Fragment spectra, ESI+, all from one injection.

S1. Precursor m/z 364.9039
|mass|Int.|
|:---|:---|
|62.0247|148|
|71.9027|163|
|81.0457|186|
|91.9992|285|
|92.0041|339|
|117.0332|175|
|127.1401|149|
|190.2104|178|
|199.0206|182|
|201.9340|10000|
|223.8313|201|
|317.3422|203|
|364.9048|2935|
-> No confident match or formula. Elutes at 10.9 min. CE 53.

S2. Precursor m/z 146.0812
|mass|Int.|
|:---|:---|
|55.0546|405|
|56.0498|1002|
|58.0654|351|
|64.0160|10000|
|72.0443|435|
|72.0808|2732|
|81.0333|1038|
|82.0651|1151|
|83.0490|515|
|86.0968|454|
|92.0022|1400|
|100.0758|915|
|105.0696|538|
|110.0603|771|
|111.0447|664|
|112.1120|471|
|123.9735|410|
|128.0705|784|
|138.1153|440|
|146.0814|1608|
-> C6H12NO3+; most likely C6H11NO3 as [M+H]+. No structure assigned. Elutes at 11.6 min. CE 53.

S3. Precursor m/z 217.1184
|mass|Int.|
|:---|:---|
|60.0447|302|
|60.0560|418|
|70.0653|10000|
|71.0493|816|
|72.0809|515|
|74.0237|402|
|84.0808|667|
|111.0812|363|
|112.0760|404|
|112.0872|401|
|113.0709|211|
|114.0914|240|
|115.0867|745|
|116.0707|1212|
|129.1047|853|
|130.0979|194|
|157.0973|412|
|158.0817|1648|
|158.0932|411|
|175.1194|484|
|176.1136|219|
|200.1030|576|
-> C9H17N2O4+; most likely C9H16N2O4 as [M+H]+. No structure assigned. Class: Carboxylic acids and derivatives. Elutes at 11.2 min. CE 53.
Chance of each structure for C9H16N2O4 [M+H]+: 2,5-Bis(acetylamino)pentanoic acid, CC(=O)NCCCC(NC(C)=O)C(=O)O 0.27; 5-amino-2-(diacetylamino)pentanoic acid, CC(=O)N(C(C)=O)C(CCCN)C(=O)O 0.04; something else 0.69

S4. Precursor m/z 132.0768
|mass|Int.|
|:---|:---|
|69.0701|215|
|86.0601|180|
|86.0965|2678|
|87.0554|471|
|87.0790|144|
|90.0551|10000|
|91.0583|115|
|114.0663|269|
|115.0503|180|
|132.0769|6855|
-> Neutral formula C4H9N3O2 ([M+H]+); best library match Creatine, SMILES CN(CC(=O)O)C(=N)N. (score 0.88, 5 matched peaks). Elutes at 11.5 min. CE 53.

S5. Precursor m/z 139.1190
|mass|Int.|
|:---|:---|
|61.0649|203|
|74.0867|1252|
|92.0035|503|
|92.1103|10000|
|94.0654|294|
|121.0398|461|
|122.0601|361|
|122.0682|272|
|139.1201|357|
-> Unassigned. Elutes at 11.5 min. CE 53.

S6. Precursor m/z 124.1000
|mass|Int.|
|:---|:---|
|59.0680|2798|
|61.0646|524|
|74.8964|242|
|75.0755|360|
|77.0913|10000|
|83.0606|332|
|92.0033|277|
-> Unassigned. Elutes at 10.8 min. CE 53.

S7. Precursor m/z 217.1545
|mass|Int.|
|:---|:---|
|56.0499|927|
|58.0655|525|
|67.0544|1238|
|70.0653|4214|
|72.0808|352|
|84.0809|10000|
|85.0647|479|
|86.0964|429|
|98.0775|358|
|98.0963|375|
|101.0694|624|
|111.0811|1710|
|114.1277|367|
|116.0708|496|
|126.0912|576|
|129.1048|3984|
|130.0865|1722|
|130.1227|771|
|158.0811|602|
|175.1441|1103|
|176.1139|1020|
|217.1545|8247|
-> C10H21N2O3+; most likely C10H20N2O3 as [M+H]+. No structure assigned. Class: Carboxylic acids and derivatives. Elutes at 11.2 min. CE 53.
Chance of each structure for C10H20N2O3 [M+H]+: N2-acetyl,N6,N6-dimethyllysine, CC(=O)NC(CCCCN(C)C)C(=O)O 0.48; something else 0.52

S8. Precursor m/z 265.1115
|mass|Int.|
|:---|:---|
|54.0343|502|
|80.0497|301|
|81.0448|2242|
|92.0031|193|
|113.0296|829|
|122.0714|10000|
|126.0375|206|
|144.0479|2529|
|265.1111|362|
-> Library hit: Thiamine; C12H17N4OS; [M]+; Cc1ncc(C[n+]2csc(CCO)c2C)c(=N)[nH]1. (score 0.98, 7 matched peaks). Elutes at 11.6 min. CE 53.

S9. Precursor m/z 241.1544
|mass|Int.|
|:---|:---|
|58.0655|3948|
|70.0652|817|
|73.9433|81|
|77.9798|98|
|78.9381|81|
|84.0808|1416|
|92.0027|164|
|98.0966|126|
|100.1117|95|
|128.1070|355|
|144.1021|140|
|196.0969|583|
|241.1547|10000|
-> The ion is C12H21N2O3+. Class: Carboxylic acids and derivatives. Elutes at 11.1 min. CE 53.
Chance of each structure: N,N-dimethyl-prolyl-proline, C[N+]1(C)CCCC1C(=O)N1CCCC1C(=O)O as [M]+ 0.30; CN(C)CCC=CC(=O)N1CCCC1C(=O)O as [M+H]+ (in silico) 0.03; something else 0.67

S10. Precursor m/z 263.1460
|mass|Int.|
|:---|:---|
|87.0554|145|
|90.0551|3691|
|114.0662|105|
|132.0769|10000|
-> The ion is C8H19N6O4+. Class: Carboxylic acids and derivatives. Elutes at 11.2 min. CE 53.

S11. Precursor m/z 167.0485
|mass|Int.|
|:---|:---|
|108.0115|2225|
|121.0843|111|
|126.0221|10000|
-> The ion is C4H11N2O3S+. Class: Organic sulfonic acids and derivatives. Elutes at 10.9 min. CE 53.

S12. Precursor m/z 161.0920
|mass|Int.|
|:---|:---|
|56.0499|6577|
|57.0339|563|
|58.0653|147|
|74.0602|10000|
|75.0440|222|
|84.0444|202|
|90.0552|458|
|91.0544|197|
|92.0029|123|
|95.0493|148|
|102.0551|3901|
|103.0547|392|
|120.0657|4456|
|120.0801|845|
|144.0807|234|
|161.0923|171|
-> The ion is C6H13N2O3+. Elutes at 11.4 min. CE 53.

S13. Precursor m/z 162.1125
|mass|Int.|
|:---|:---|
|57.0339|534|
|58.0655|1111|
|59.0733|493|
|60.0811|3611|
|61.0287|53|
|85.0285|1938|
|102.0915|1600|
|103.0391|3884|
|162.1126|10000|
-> The ion is C7H16NO3+. Class: Organonitrogen compounds. Elutes at 10.7 min. CE 53.

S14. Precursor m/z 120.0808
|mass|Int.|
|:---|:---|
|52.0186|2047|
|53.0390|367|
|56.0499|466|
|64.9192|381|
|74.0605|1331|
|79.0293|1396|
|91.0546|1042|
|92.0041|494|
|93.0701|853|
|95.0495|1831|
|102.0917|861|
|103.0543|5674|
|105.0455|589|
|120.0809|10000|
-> The ion is C8H10N+. May be an in-source fragment. Elutes at 10.9 min. CE 53.

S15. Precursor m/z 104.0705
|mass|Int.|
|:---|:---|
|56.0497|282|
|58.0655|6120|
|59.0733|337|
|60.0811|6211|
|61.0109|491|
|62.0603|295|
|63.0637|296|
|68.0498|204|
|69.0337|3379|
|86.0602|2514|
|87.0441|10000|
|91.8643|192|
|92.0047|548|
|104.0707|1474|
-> C4H10NO2+; most likely C4H9NO2 as [M+H]+. No structure assigned. Elutes at 11.0 min. CE 53.

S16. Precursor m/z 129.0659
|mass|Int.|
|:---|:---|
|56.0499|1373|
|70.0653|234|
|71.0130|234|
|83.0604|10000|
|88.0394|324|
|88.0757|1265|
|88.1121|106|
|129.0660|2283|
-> C5H9N2O2+; most likely C5H8N2O2 as [M+H]+. No structure assigned. Class: Carboxylic acids and derivatives. Elutes at 11.6 min. CE 53.
Chance of each structure for C5H8N2O2 [M+H]+: 1,2,5,6-tetrahydropyrimidine-6-carboxylic acid, O=C(O)C1CC=NCN1 0.08; 2-methyl-4,5-dihydro-1H-imidazole-5-carboxylic acid, CC1=NCC(C(=O)O)N1 0.06; something else 0.86

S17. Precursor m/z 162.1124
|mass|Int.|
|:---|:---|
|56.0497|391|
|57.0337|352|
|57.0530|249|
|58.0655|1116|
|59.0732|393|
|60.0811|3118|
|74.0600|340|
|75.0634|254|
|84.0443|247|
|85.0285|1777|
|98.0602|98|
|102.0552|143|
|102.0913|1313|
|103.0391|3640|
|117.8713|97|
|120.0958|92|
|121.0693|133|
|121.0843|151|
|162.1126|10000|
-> The ion is C7H16NO3+. Class: Organonitrogen compounds. Elutes at 11.5 min. CE 53.

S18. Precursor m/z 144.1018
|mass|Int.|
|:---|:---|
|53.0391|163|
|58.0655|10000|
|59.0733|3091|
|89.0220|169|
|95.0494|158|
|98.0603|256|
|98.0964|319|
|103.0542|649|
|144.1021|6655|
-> The ion is C7H14NO2+. Elutes at 11.4 min. CE 53.

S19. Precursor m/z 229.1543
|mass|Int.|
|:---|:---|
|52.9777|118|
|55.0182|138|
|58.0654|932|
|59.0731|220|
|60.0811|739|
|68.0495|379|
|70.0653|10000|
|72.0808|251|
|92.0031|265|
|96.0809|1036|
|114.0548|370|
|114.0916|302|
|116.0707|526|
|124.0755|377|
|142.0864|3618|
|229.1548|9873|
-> The ion is C11H21N2O3+. Elutes at 10.7 min. CE 53.
Chance of each structure for C11H20N2O3 [M]+: Tmap, CC(C(=O)N1CCCC1C(=O)[O-])[N+](C)(C)C 0.30; something else 0.70

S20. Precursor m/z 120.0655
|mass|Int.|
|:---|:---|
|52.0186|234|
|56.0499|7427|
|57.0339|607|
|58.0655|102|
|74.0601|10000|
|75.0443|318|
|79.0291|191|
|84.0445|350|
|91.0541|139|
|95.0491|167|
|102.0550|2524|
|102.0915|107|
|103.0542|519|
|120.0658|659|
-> The ion is C4H10NO3+. Class: Carboxylic acids and derivatives. Elutes at 11.5 min. CE 53.

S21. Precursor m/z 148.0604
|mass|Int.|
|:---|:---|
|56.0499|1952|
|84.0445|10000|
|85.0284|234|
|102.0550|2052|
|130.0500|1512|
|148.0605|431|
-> Best structure, with high confidence: glutamic acid, NC(CCC(=O)O)C(=O)O (C5H9NO4, [M+H]+). Class: Carboxylic acids and derivatives. Elutes at 11.5 min. CE 53.
Chance of each structure for C5H9NO4 [M+H]+: glutamic acid, NC(CCC(=O)O)C(=O)O 0.93; something else 0.07

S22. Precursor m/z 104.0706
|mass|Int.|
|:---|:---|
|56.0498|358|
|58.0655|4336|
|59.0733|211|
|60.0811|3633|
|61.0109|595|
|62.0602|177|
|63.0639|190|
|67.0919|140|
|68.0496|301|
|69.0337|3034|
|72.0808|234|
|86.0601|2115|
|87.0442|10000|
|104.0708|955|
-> C4H9NO2, [M+H]+: gamma-Aminobutyric acid or an isomer (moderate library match). C(CCN)C(=O)O Ambiguous: 3-aminoisobutanoic acid (CC(CN)C(=O)O) fits too. Class: Carboxylic acids and derivatives. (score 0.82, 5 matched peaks). Elutes at 11.4 min. CE 53.

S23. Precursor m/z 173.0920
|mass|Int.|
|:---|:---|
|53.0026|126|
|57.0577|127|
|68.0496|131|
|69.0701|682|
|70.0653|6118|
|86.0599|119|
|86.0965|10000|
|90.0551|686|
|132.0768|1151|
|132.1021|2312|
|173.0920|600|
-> C7H13N2O3+; most likely C7H12N2O3 as [M+H]+. No structure assigned. Elutes at 11.5 min. CE 53.

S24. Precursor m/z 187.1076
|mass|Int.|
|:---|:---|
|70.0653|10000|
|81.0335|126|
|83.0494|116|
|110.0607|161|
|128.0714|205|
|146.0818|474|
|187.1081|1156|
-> C8H15N2O3+; most likely C8H14N2O3 as [M+H]+. No structure assigned. Elutes at 10.7 min. CE 53.
Chance of each structure for C8H14N2O3 [M+H]+: H-pro-ala-oh, CC(NC(=O)C1CCCN1)C(=O)O 0.12; something else 0.88

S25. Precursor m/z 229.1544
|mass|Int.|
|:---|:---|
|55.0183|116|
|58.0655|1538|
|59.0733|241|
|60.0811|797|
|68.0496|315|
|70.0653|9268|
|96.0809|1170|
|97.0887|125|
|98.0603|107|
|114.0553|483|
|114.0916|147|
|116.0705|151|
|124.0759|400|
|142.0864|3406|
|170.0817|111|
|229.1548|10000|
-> The ion is C11H21N2O3+. Elutes at 11.0 min. CE 53.
Chance of each structure for C11H20N2O3 [M]+: Tmap, CC(C(=O)N1CCCC1C(=O)[O-])[N+](C)(C)C 0.30; something else 0.70

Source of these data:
Acquired on: Thermo Q Exactive Orbitrap
Study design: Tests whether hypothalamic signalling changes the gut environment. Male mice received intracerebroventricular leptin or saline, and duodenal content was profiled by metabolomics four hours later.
Run type: pooled QC
Run details: sample source: Quality Control; treatment group: Quality Control; material: Duodenum; chromatography: HILIC; Merck SeQuant ZIC-HILIC (150 x 2.1 mm, 5 µm)
Project: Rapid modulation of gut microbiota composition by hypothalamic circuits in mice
